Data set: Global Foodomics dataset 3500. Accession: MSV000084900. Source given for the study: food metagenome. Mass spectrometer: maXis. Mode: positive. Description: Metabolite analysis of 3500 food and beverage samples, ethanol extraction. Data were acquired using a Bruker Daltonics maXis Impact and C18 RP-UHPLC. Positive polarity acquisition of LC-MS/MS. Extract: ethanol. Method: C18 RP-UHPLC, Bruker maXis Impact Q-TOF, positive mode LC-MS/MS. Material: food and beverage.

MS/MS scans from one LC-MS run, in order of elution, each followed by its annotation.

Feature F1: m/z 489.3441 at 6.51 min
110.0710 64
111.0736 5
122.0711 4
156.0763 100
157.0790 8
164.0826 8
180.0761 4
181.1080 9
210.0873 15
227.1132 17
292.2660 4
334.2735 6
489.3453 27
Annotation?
Assigned ions: 227.1132 C9H15N4O3+, 156.0763 C6H10N3O2+, 110.0710 C5H8N3+. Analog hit: FA 18:2 amide of histidine | [M+H]+ | delta +71.0371 | +C3H5NO. (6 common, 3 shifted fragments) Likely C27H44N4O4, observed as [M+H]+. The formula is firmer than the structure.

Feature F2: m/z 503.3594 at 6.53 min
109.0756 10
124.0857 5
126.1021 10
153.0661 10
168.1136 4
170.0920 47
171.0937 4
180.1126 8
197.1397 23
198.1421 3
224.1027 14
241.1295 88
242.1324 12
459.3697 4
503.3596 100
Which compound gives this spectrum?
Fragments: 241.1295 C10H17N4O3+, 224.1027 C10H14N3O3+, 197.1397 C9H17N4O+, 170.0920 C7H12N3O2+, 153.0661 C7H9N2O2+, 126.1021 C6H12N3+. Likely formula C28H46N4O4 ([M+H]+, ion C28H47N4O4+). Confidence 0.94.
Ranked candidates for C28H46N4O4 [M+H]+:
  CCCCCC=CCC=CCCCCCCCC(=O)NCCC(=O)NC(Cc1cncn1C)C(=O)O (in silico): 0.22
  something else: 0.78

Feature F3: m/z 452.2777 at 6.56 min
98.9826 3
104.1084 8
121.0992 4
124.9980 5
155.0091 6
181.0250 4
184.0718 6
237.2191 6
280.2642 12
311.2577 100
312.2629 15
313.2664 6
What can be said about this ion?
Fragments: 311.2577 C19H35O3+, 280.2642 C18H34NO+, 181.0250 C5H10O5P+. The ion is C21H43NO7P+. Likely class: Glycerophospholipids. Confidence 1.00.

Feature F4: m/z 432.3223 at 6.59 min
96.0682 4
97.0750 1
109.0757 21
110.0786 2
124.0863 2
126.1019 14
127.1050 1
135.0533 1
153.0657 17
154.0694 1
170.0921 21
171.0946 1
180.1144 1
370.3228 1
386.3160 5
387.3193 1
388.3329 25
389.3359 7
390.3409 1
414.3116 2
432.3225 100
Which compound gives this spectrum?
Peaks explained: 388.3329 C24H42N3O+, 170.0921 C7H12N3O2+. Likely formula C25H41N3O3 ([M+H]+, ion C25H42N3O3+). Likely class: Carboxylic acids and derivatives. Confidence 0.98.

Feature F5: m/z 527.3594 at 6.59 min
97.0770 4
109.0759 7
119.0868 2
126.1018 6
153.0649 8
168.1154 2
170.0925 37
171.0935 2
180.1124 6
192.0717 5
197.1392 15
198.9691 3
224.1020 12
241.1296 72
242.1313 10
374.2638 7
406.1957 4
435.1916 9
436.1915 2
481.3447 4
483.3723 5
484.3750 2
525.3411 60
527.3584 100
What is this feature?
Main product ions: 241.1296 C10H17N4O3+, 224.1020 C10H14N3O3+, 197.1392 C9H17N4O+, 170.0925 C7H12N3O2+, 153.0649 C7H9N2O2+, 109.0759 C6H9N2+. Likely formula C30H46N4O4 ([M+H]+, ion C30H47N4O4+). Confidence 0.90.
Ranked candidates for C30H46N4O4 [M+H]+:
  CCCCCC=CCC=CCC=CCC=CCCCC(=O)NCCC(=O)NC(Cc1cncn1C)C(=O)O (in silico): 0.19
  something else: 0.81
